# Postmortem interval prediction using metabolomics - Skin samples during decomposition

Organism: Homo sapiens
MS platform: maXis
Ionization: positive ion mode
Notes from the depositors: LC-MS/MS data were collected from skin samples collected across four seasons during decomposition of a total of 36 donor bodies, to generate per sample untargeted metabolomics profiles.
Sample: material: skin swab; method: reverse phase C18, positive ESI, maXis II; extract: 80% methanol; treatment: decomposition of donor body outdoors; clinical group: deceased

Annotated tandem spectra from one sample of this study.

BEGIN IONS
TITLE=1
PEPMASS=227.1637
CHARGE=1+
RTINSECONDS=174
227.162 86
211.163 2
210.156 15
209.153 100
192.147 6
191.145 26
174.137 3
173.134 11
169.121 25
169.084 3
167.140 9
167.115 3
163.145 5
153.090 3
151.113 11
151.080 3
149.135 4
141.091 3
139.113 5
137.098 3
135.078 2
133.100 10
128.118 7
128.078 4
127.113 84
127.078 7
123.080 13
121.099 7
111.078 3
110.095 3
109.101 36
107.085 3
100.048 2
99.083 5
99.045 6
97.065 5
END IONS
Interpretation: The ion is C13H23O3+.
Fragment ions: m/z 97.065 C6H9O+; m/z 99.045 C5H7O2+; m/z 109.101 C8H13+; m/z 123.080 C8H11O+; m/z 127.113 C8H15O+; m/z 133.100 C10H13+ loss of C3H10O3; m/z 139.113 C9H15O+ loss of C4H8O2; m/z 151.113 C10H15O+ loss of C3H8O2; m/z 169.121 C10H17O2+ loss of C3H6O; m/z 173.134 C13H17+ loss of 3 H2O; m/z 191.145 C13H19O+ loss of 2 H2O; m/z 209.153 C13H21O2+ loss of H2O; m/z 227.162 C13H23O3+ (precursor)

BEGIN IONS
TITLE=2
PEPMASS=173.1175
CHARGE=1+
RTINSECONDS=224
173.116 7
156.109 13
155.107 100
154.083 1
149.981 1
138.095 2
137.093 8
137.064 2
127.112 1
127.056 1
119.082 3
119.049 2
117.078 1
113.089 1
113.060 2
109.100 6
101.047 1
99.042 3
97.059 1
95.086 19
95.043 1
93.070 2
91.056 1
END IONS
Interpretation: Likely formula C9H16O3 ([M+H]+, ion C9H17O3+).
Fragment ions: m/z 95.086 C7H11+ loss of C2H6O3; m/z 109.100 C8H13+ loss of CH2O2 + H2O; m/z 155.107 C9H15O2+ loss of H2O; m/z 173.116 C9H17O3+ (precursor)
Ranked candidates for C9H16O3 [M+H]+: 4-oxononanoic acid, CCCCCC(=O)CCC(=O)O (20%); 6-(2-hydroxybutyl)oxan-2-one, CCC(O)CC1CCCC(=O)O1 (6%); not listed (74%)

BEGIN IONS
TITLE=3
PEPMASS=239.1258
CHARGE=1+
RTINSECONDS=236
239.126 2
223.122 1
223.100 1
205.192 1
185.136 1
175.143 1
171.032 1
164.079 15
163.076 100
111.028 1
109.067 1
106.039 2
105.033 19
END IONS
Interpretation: Likely formula C13H18O4 ([M+H]+, ion C13H19O4+). Likely class: Benzene and substituted derivatives.
Fragment ions: m/z 105.033 C7H5O+; m/z 163.076 C10H11O2+ loss of C3H8O2; m/z 239.126 C13H19O4+ (precursor)
Ranked candidates for C13H18O4 [M+H]+: 1-(2-hydroxypropoxy)propan-2-yl benzoate, CC(O)COCC(C)OC(=O)c1ccccc1 (30%); 3-(3-hydroxypropoxy)propyl benzoate, O=C(OCCCOCCCO)c1ccccc1 (12%); 2-(2-hydroxypropoxy)propyl benzoate, CC(O)COC(C)COC(=O)c1ccccc1 (6%); 1-(1-hydroxypropan-2-yloxy)propan-2-yl benzoate, CC(CO)OCC(C)OC(=O)c1ccccc1 (6%); 2-(1-hydroxypropan-2-yloxy)propyl benzoate, CC(CO)OC(C)COC(=O)c1ccccc1 (3%); not listed (43%)

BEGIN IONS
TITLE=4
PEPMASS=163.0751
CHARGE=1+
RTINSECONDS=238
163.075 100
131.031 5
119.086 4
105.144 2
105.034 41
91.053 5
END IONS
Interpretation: The ion is C10H11O2+. Possibly formed in the source.
Fragment ions: m/z 91.053 C7H7+ loss of C3H4O2; m/z 105.034 C7H5O+ loss of C3H6O; m/z 119.086 C9H11+ loss of CO2; m/z 163.075 C10H11O2+ (precursor)

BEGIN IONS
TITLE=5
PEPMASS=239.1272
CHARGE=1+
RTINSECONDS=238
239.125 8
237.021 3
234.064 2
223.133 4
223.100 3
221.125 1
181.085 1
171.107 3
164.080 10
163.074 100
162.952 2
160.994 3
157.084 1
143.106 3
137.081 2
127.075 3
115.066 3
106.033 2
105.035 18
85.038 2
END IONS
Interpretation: Likely formula C13H18O4 ([M+H]+, ion C13H19O4+). Likely class: Benzene and substituted derivatives.
Fragment ions: m/z 105.035 C7H5O+; m/z 163.074 C10H11O2+ loss of C3H8O2
Ranked candidates for C13H18O4 [M+H]+: 1-(2-hydroxypropoxy)propan-2-yl benzoate, CC(O)COCC(C)OC(=O)c1ccccc1 (30%); 3-(3-hydroxypropoxy)propyl benzoate, O=C(OCCCOCCCO)c1ccccc1 (12%); 2-(2-hydroxypropoxy)propyl benzoate, CC(O)COC(C)COC(=O)c1ccccc1 (6%); 1-(1-hydroxypropan-2-yloxy)propan-2-yl benzoate, CC(CO)OCC(C)OC(=O)c1ccccc1 (6%); 2-(1-hydroxypropan-2-yloxy)propyl benzoate, CC(CO)OC(C)COC(=O)c1ccccc1 (3%); not listed (43%)

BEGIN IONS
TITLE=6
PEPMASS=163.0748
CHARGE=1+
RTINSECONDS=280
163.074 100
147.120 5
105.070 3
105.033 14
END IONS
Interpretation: The ion is C10H11O2+. Possibly formed in the source.
Fragment ions: m/z 105.033 C7H5O+ loss of C3H6O; m/z 105.070 C8H9+ loss of C2H2O2; m/z 163.074 C10H11O2+ (precursor)

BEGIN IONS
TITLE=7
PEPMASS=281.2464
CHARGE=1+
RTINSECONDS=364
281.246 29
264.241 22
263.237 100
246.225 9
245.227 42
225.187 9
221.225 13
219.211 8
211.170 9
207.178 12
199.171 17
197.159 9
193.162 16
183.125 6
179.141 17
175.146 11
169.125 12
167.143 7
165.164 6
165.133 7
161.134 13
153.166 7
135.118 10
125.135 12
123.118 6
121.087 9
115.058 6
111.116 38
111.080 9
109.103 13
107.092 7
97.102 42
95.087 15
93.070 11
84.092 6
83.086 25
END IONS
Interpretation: The ion is C18H33O2+. Likely class: Fatty Acyls.
Fragment ions: m/z 83.086 C6H11+; m/z 93.070 C7H9+; m/z 95.087 C7H11+; m/z 97.102 C7H13+; m/z 109.103 C8H13+; m/z 111.080 C7H11O+; m/z 111.116 C8H15+; m/z 123.118 C9H15+; m/z 135.118 C10H15+; m/z 165.164 C12H21+; m/z 167.143 C11H19O+; m/z 179.141 C12H19O+; m/z 199.171 C12H23O2+ loss of C6H10; m/z 211.170 C13H23O2+ loss of C5H10; m/z 219.211 C16H27+ loss of C2H6O2; m/z 221.225 C16H29+ loss of C2H4O2; m/z 225.187 C14H25O2+ loss of C4H8; m/z 245.227 C18H29+ loss of 2 H2O; m/z 263.237 C18H31O+ loss of H2O; m/z 281.246 C18H33O2+ (precursor)

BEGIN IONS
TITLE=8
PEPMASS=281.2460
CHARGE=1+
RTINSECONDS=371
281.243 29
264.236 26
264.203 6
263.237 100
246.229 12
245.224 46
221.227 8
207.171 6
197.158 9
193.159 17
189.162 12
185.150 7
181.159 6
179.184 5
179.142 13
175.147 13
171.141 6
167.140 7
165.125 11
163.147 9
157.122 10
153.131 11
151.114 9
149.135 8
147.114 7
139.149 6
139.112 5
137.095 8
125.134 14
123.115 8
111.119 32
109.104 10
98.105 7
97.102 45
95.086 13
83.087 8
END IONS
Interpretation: The ion is C18H33O2+. Likely class: Fatty Acyls.
Fragment ions: m/z 83.087 C6H11+; m/z 95.086 C7H11+; m/z 97.102 C7H13+; m/z 125.134 C9H17+; m/z 137.095 C9H13O+; m/z 139.112 C9H15O+; m/z 139.149 C10H19+; m/z 151.114 C10H15O+; m/z 157.122 C9H17O2+; m/z 163.147 C12H19+; m/z 179.142 C12H19O+; m/z 181.159 C12H21O+; m/z 193.159 C13H21O+ loss of C5H12O; m/z 221.227 C16H29+ loss of C2H4O2; m/z 245.224 C18H29+ loss of 2 H2O; m/z 263.237 C18H31O+ loss of H2O

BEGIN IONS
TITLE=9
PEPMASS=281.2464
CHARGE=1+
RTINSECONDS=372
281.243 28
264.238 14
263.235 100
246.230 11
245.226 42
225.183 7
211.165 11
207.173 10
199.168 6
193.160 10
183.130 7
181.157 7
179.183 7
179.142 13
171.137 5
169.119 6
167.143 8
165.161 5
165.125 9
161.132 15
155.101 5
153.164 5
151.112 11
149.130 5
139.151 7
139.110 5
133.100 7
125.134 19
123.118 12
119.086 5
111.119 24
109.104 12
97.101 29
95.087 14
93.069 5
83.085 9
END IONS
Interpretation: The ion is C18H33O2+. Likely class: Fatty Acyls.
Fragment ions: m/z 83.085 C6H11+; m/z 93.069 C7H9+; m/z 95.087 C7H11+; m/z 97.101 C7H13+; m/z 111.119 C8H15+; m/z 119.086 C9H11+; m/z 123.118 C9H15+; m/z 125.134 C9H17+; m/z 133.100 C10H13+; m/z 139.110 C9H15O+; m/z 151.112 C10H15O+; m/z 153.164 C11H21+; m/z 167.143 C11H19O+; m/z 171.137 C10H19O2+; m/z 179.142 C12H19O+; m/z 181.157 C12H21O+; m/z 193.160 C13H21O+ loss of C5H12O; m/z 199.168 C12H23O2+ loss of C6H10; m/z 207.173 C14H23O+ loss of C4H10O; m/z 225.183 C14H25O2+ loss of C4H8; m/z 245.226 C18H29+ loss of 2 H2O; m/z 263.235 C18H31O+ loss of H2O

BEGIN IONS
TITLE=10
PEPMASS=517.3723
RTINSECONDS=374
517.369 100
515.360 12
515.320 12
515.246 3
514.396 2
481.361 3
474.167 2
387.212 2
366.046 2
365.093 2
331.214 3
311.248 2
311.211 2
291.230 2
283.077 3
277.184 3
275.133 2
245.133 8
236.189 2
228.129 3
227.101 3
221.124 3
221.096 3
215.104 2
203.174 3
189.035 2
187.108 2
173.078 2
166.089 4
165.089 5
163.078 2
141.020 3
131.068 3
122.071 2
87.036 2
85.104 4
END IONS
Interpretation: No annotation.

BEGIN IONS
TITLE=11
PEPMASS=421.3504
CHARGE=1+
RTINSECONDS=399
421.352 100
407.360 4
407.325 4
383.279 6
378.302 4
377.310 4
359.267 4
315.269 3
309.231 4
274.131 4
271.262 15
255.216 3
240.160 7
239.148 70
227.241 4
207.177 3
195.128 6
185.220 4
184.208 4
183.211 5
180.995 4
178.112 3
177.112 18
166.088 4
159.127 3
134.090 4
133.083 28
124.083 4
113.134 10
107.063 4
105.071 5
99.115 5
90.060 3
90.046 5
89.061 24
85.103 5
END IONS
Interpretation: The ion is C23H49O6+. Likely class: Organooxygen compounds. Possibly formed in the source.
Fragment ions: m/z 99.115 C7H15+; m/z 105.071 C8H9+; m/z 113.134 C8H17+; m/z 183.211 C13H27+; m/z 239.148 C10H23O6+; m/z 271.262 C17H35O2+; m/z 421.352 C23H49O6+ (precursor)

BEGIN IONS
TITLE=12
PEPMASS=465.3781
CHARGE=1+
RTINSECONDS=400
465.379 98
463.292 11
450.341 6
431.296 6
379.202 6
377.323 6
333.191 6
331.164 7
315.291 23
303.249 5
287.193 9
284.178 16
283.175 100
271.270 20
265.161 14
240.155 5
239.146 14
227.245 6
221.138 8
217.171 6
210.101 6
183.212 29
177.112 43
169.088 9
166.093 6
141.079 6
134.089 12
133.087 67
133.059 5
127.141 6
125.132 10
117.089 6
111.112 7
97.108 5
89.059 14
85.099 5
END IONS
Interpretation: Likely formula C25H52O7 ([M+H]+, ion C25H53O7+).
Fragment ions: m/z 125.132 C9H17+; m/z 169.088 C9H13O3+; m/z 183.212 C13H27+; m/z 283.175 C12H27O7+; m/z 315.291 C19H39O3+; m/z 377.323 C21H45O5+ loss of C4H8O2; m/z 465.379 C25H53O7+ (precursor)
Ranked candidates for C25H52O7 [M+H]+: CCCCCCCCCCCCCOCCOCCOCCOCCOCCOCCO (34%); CC(C)CCCCCCCCCCOCCOCCOCCOCCOCCOCCO (13%); not listed (53%)

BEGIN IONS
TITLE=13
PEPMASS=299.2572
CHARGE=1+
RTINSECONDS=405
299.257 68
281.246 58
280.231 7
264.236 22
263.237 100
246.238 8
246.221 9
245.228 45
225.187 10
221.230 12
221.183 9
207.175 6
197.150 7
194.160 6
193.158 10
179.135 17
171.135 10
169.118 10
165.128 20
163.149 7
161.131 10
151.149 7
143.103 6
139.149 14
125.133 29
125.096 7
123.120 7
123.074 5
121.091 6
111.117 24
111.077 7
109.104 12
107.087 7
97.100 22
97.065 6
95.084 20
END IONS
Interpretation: The ion is C18H35O3+.
Fragment ions: m/z 97.065 C6H9O+; m/z 97.100 C7H13+; m/z 107.087 C8H11+; m/z 111.117 C8H15+; m/z 125.096 C8H13O+; m/z 125.133 C9H17+; m/z 139.149 C10H19+; m/z 151.149 C11H19+; m/z 161.131 C12H17+; m/z 163.149 C12H19+; m/z 225.187 C14H25O2+ loss of C4H10O; m/z 245.228 C18H29+ loss of 3 H2O; m/z 263.237 C18H31O+ loss of 2 H2O; m/z 281.246 C18H33O2+ loss of H2O; m/z 299.257 C18H35O3+ (precursor)

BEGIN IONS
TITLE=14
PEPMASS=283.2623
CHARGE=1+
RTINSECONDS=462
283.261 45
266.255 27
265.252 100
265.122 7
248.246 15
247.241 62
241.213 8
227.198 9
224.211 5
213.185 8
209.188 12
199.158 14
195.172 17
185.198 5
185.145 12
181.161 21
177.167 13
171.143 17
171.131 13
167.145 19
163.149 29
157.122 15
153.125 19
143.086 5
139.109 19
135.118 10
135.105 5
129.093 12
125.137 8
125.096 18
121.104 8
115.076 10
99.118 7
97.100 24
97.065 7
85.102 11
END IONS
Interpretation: The ion is C18H35O2+.
Fragment ions: m/z 85.102 C6H13+; m/z 97.065 C6H9O+; m/z 97.100 C7H13+; m/z 99.118 C7H15+; m/z 115.076 C6H11O2+; m/z 125.096 C8H13O+; m/z 129.093 C7H13O2+; m/z 135.118 C10H15+; m/z 157.122 C9H17O2+; m/z 167.145 C11H19O+; m/z 213.185 C13H25O2+ loss of C5H10; m/z 247.241 C18H31+ loss of 2 H2O; m/z 265.252 C18H33O+ loss of H2O; m/z 283.261 C18H35O2+ (precursor)

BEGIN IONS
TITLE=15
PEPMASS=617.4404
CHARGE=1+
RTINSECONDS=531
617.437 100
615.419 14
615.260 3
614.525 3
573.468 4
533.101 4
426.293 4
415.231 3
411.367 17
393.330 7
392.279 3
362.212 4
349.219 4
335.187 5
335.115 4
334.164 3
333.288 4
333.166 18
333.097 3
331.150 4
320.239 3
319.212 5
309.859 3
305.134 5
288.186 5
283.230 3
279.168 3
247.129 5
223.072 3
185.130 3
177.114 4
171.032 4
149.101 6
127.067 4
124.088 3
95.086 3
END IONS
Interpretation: Formula only (level 4): C34H57FN6OS, [M+H]+.
Fragment ions: m/z 95.086 C7H11+; m/z 127.067 C6H8FN2+; m/z 149.101 C7H17OS+; m/z 171.032 C5H7N4OS+; m/z 283.230 C15H28FN4+; m/z 319.212 C20H31OS+; m/z 333.288 C21H37N2O+; m/z 573.468 C33H58FN6O+ loss of CS; m/z 617.437 C34H58FN6OS+ (precursor)

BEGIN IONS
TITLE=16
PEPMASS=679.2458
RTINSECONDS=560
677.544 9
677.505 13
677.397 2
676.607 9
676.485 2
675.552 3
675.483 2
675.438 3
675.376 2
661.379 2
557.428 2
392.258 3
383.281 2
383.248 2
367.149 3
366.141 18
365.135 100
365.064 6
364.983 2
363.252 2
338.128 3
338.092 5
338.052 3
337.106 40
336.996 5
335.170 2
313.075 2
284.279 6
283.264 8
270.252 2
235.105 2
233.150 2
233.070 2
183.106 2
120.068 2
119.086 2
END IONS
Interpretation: Unassigned.

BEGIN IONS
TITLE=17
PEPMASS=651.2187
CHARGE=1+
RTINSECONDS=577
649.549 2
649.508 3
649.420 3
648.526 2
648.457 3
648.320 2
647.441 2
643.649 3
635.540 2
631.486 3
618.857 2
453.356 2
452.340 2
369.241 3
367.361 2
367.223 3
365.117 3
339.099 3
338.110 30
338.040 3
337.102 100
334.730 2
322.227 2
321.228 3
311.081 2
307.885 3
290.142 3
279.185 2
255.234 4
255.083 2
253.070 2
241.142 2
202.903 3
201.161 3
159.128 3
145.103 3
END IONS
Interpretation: The ion is C36H36NaO10+.
